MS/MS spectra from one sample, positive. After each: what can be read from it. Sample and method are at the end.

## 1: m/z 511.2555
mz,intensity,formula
116.0695,3,
130.0639,26,C9H8N+
131.0676,3,
158.0607,4,
227.1184,38,C14H15N2O+
228.1177,7,C6H18N3O6+
229.1555,24,C11H21N2O3+
245.1159,3,
255.1126,100,C15H15N2O2+
256.1150,12,
283.1070,48,C16H15N2O3+
284.1075,5,
380.1594,7,C21H22N3O4+ loss of C6H13NO2
Identity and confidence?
Likely formula C27H34N4O6 ([M+H]+, ion C27H35N4O6+). It comes off at 3.0 min.

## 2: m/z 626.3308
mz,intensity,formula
86.0951,4,
116.0709,16,C5H10NO2+
160.0498,14,C8H6N3O+
178.0612,45,C8H8N3O2+
179.0643,5,
183.1496,42,C10H19N2O+
184.1553,5,
188.0454,23,C9H6N3O2+
189.0462,3,
206.0556,40,C9H8N3O3+
207.0563,4,
211.1437,65,C11H19N2O2+
212.1463,4,
229.1538,16,C11H21N2O3+
230.1147,4,
230.1594,4,
273.1337,93,
274.1361,16,
301.1291,63,
302.1311,11,
326.2075,100,
327.2107,17,
344.1810,6,
398.1826,88,C20H24N5O4+
399.1865,26,
400.1871,3,
483.2730,8,
511.2641,21,
512.2659,7,
583.3231,5,C30H43N6O6+ loss of HNCO
623.0284,4,
626.3223,5,precursor
Best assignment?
Likely formula C31H43N7O7 ([M+H]+, ion C31H44N7O7+). Class: Carboxylic acids and derivatives. It comes off at 3.1 min.

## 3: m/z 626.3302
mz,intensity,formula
116.0695,15,C5H10NO2+
160.0489,17,C6H4N6+•
178.0603,35,C8H8N3O2+
179.0620,3,
183.1491,30,C10H19N2O+
184.1523,4,
188.0458,19,C9H6N3O2+
206.0551,33,C9H8N3O3+
207.0581,4,
211.1436,58,C11H19N2O2+
212.1454,7,
229.1539,8,C11H21N2O3+
273.1345,100,
274.1372,15,
301.1287,52,
302.1290,10,C19H16N3O+
326.2076,87,
327.2099,14,
328.2169,3,
398.1817,69,C20H24N5O4+
399.1843,16,
483.2681,4,
511.2689,23,
512.2683,5,C30H34N5O3+ loss of CH10N2O4
Annotation?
Likely formula C31H43N7O7 ([M+H]+, ion C31H44N7O7+). It comes off at 3.1 min.

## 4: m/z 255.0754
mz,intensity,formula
95.0492,4,
128.0459,3,
130.0635,3,
139.0733,3,
140.9191,3,
154.0646,30,C11H8N+ loss of C3H3NO3
155.0688,8,
164.0454,4,
167.0602,4,C11H7N2+ loss of C3H4O3
179.0580,4,
181.0751,50,C12H9N2+ loss of C2H2O3
182.0817,10,
186.0541,3,
193.0813,4,
195.1129,4,
195.1380,3,
197.1048,3,
199.0528,4,
209.0699,43,C13H9N2O+ loss of CH2O2
212.1095,4,
212.1319,3,
222.0888,5,
227.0806,100,C13H11N2O2+ loss of CO
228.0637,4,
228.0867,9,
231.0797,6,
233.0256,3,
237.0671,27,C14H9N2O2+ loss of H2O
238.0603,4,
255.0771,84,precursor
What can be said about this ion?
Likely formula C14H10N2O3 ([M+H]+, ion C14H11N2O3+). It comes off at 3.1 min.
Possible structures for C14H10N2O3 [M+H]+ (probability): 15% 9H-Pyrido(3,4-b)indole-3-carboxylic acid, 1-acetyl-, CC(=O)c1nc(C(=O)O)cc2c1[nH]c1ccccc12 | 10% O=C(O)c1cc2c([nH]c3ccccc32)c(C=CO)n1 (in silico) | 75% none of these

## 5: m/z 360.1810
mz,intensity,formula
103.0365,10,
143.0753,9,
154.0637,6,C11H8N+
155.0739,13,
156.0785,17,
167.0753,20,
168.0801,19,C12H10N+ loss of C8H16O5
169.0906,6,
170.0950,10,C12H12N+ loss of C8H14O5
180.0837,4,
181.0836,4,
182.0982,10,
185.0825,4,
193.0934,6,
196.0750,6,C13H10NO+ loss of C7H16O4
209.0807,4,C11H13O4+ loss of C9H13NO
212.1066,4,C14H14NO+ loss of C6H12O4
214.0853,16,C13H12NO2+ loss of C7H14O3
226.1619,7,
236.1481,4,
254.1547,5,C17H20NO+ loss of C3H6O4
258.1509,18,
270.1489,48,C17H20NO2+ loss of C3H6O3
271.1508,9,
278.1530,4,C19H20NO+ loss of CH6O4
282.1483,38,C18H20NO2+ loss of C2H6O3
283.1524,11,
296.1658,12,C19H22NO2+ loss of CH2O2 + H2O
300.1592,52,C18H22NO3+ loss of C2H4O2
301.1614,8,
312.1544,4,
314.1752,17,C19H24NO3+ loss of CH2O2
315.1725,5,
324.1520,10,
342.1746,9,
360.1802,100,precursor
Best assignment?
Likely formula C20H25NO5 ([M+H]+, ion C20H26NO5+). It comes off at 3.1 min.

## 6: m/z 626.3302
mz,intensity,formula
101.0722,5,
116.0699,11,C5H10NO2+
126.0538,6,C6H8NO2+
160.0492,50,C8H6N3O+
178.0620,45,
179.0636,7,
183.1505,54,
184.1526,7,
188.0422,26,
193.0646,7,C14H9O+
195.1126,5,C10H15N2O2+
206.0555,42,C9H8N3O3+
207.0520,6,
211.1438,55,C11H19N2O2+
212.1485,8,
229.1567,34,
245.1195,10,
273.1345,100,
274.1346,21,
285.0862,5,
301.1290,52,
302.1333,9,
326.2088,92,
327.2094,23,
342.1611,5,C22H20N3O+
370.1822,8,
398.1805,58,
399.1861,28,
428.1654,5,C19H22N7O5+ loss of C12H22O2
483.2794,10,C23H39N4O7+ loss of C8H5N3
484.2755,6,C22H38N5O7+ loss of C9H6N2
511.2639,24,
512.2751,5,
513.2732,6,
623.0358,7,
624.0303,5,
What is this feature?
Likely formula C31H43N7O7 ([M+H]+, ion C31H44N7O7+). Class: Carboxylic acids and derivatives. It comes off at 3.2 min.

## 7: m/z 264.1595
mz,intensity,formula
99.0783,4,
120.0804,100,C8H10N+ phenylalanine immonium
121.0845,14,
166.0855,62,C9H12NO2+ from *NC(Cc1ccccc1)C(=O)O
167.0923,5,
218.1574,4,
What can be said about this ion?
[M+H]+ of Phe-C6:0 (C15H21NO3); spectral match. CCCCCC(=O)NC(Cc1ccccc1)C(=O)O Stereochemistry is not determined. It comes off at 3.2 min.

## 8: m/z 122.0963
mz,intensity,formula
79.0547,6,C6H7+ loss of C2H5N
80.0473,8,
96.0672,6,
105.0697,100,C8H9+ loss of NH3
106.0735,12,
122.0947,32,precursor
What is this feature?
Composition C8H12N+; not identified further. Class: Benzene and substituted derivatives. It comes off at 3.5 min.

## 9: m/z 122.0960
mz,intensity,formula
79.0530,8,C6H7+ loss of C2H5N
81.0661,7,
105.0701,100,C8H9+ loss of NH3
115.0151,4,
122.0976,35,
Annotation?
Composition C8H12N+; not identified further. It comes off at 3.6 min.

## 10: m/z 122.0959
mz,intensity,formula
105.0430,7,
105.0690,100,C8H9+ loss of NH3
122.0950,25,precursor
Identity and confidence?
Composition C8H12N+; not identified further. It comes off at 3.9 min.

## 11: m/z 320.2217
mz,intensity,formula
81.0689,4,C6H9+
103.0556,3,
120.0795,93,C8H10N+ phenylalanine immonium
121.0850,6,
137.1286,3,
166.0853,100,C9H12NO2+ from *NC(Cc1ccccc1)C(=O)O
167.0872,15,
191.0671,4,
What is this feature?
Phe-C10:0, C19H29NO3, [M+H]+, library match (level 2). SMILES CCCCCCCCCC(=O)NC(Cc1ccccc1)C(=O)O No standard was run, so an isomer is possible. It comes off at 4.5 min.

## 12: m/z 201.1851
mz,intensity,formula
75.0729,1,
81.0692,8,C6H9+ loss of C6H16O2
83.0201,1,
83.0494,3,C5H7O+ loss of C7H18O
83.0853,10,C6H11+ loss of C6H14O2
84.0884,3,
85.1005,5,C6H13+ loss of C6H12O2
89.0592,32,
95.0845,5,C7H11+ loss of C5H14O2
96.0869,2,
97.1007,5,C7H13+ loss of C5H12O2
97.9916,3,
101.0566,6,
103.0753,29,C5H11O2+ loss of C7H14
104.0769,2,
109.1010,4,C8H13+ loss of C4H12O2
117.0896,14,C6H13O2+ loss of C6H12
121.0836,2,
121.0975,1,
125.0912,3,
131.1076,4,C7H15O2+ loss of C5H10
132.1098,1,
139.1127,3,
159.0956,1,
159.1333,3,
163.1470,5,
165.1588,3,
168.0968,2,
171.9955,1,
173.1448,2,
179.1055,2,
181.0625,1,
181.1612,3,
183.1725,4,C12H23O+ loss of H2O
184.1723,2,
201.1844,100,precursor
What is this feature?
Composition C12H25O2+; not identified further. Class: Fatty Acyls. It comes off at 5.1 min.

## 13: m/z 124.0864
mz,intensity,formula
83.0603,21,C4H7N2+ loss of C2H3N
102.9701,6,
106.0750,8,
124.0867,100,precursor
What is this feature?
Composition C6H10N3+; not identified further. It comes off at 5.7 min.

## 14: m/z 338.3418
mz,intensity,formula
81.0695,6,C6H9+
83.0854,18,C6H11+
93.0694,3,C7H9+
95.0850,6,C7H11+
97.0649,5,C6H9O+
97.0995,9,
100.0752,3,C5H10NO+
109.1020,5,C8H13+
111.0764,6,
111.1169,5,C8H15+
114.0921,6,C6H12NO+
121.1013,6,C9H13+
123.1186,3,
125.0949,4,C8H13O+
125.1331,4,C9H17+
128.1076,7,C7H14NO+
135.1176,5,C10H15+
139.1115,4,C9H15O+ loss of C13H29N
142.1224,4,C8H16NO+ loss of C14H28
149.1320,7,C11H17+ loss of C11H27NO
153.1290,5,
156.1360,5,
163.1466,4,C12H19+ loss of C10H25NO
167.1429,6,C11H19O+ loss of C11H25N
184.1708,6,
191.1800,3,
226.2186,4,
240.2333,4,C15H30NO+ loss of C7H14
247.2429,4,
254.2494,4,
265.2542,4,
268.2618,4,C17H34NO+ loss of C5H10
303.3063,17,
321.3159,25,C22H41O+ loss of NH3
322.3214,6,
338.3427,100,precursor
Annotation?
Likely formula C22H43NO ([M+H]+, ion C22H44NO+). It comes off at 7.7 min.

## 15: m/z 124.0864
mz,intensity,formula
83.0595,7,C4H7N2+ loss of C2H3N
84.0431,2,
119.9629,2,
124.0867,100,precursor
Annotation?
Composition C6H10N3+; not identified further. It comes off at 7.9 min.

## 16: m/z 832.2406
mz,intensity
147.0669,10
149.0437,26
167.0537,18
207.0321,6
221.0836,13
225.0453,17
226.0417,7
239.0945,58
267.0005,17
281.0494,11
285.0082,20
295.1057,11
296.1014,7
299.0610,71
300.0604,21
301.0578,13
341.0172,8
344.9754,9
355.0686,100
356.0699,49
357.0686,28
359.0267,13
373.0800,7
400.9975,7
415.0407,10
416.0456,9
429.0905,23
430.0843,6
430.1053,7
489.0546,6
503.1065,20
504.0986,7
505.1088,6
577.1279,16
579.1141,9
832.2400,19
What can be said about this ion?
Not annotated. It comes off at 8.9 min.

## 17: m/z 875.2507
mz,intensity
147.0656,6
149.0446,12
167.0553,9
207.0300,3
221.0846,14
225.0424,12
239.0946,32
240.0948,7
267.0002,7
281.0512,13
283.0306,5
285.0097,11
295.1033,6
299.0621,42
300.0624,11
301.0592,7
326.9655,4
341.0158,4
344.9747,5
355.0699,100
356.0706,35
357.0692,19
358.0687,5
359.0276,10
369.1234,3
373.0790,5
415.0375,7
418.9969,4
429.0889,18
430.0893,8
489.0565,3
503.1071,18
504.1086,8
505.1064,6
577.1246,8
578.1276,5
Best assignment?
Unknown. It comes off at 9.2 min.

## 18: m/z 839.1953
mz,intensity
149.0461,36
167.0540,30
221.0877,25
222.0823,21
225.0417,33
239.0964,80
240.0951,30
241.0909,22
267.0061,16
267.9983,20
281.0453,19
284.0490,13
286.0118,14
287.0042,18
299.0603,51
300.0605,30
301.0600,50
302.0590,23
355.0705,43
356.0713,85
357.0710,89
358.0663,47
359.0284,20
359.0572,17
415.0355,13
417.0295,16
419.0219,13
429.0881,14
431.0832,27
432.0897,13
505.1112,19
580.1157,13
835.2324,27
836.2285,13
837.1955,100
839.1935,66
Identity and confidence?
Unknown. It comes off at 9.3 min.

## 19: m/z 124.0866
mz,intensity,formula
80.0398,1,
83.0609,5,C4H7N2+ loss of C2H3N
84.0434,1,
97.0768,1,C5H9N2+ loss of HCN
107.0564,1,
124.0862,100,precursor
Identity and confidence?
Composition C6H10N3+; not identified further. It comes off at 9.5 min.

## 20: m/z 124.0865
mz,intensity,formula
80.0504,1,C5H6N+ loss of CH4N2
83.0591,5,C4H7N2+ loss of C2H3N
84.0447,1,
124.0862,100,precursor
What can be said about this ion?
Composition C6H10N3+; not identified further. It comes off at 9.8 min.

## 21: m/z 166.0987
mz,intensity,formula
81.0711,5,
83.0603,17,C4H7N2+ loss of C4H5NO
84.0545,6,C3H6N3+ loss of C5H6O
95.0571,8,
109.0645,5,C7H9O+ loss of CH3N3
124.0868,62,C6H10N3+ loss of C2H2O
125.0815,11,
127.0382,6,
148.0867,39,C8H10N3+ loss of H2O
149.0771,22,
166.0978,100,precursor
Best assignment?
Likely formula C8H11N3O ([M+H]+, ion C8H12N3O+). It comes off at 9.8 min.
Possible structures for C8H11N3O [M+H]+ (probability): 5% N-(2,5-dimethylpyrimidin-4-yl)acetamide, CC(=O)Nc1nc(C)ncc1C (in silico) | 4% N-(4,6-dimethylpyrimidin-2-yl)acetamide, CC(=O)Nc1nc(C)cc(C)n1 | 3% CC(=O)Nc1cnc(C)nc1C (in silico) | 88% none of these

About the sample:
Source given for the study: Homo sapiens
Acquired on: maXis
Extract: SPE, 100% methanol elution
Setting: anaerobic
Medium: tryptic soy broth
Method: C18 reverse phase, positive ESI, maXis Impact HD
Material: culture supernatant
Strain: Peptoniphilus lacrimalis UPII 315-B
Project: HMP cultures full set
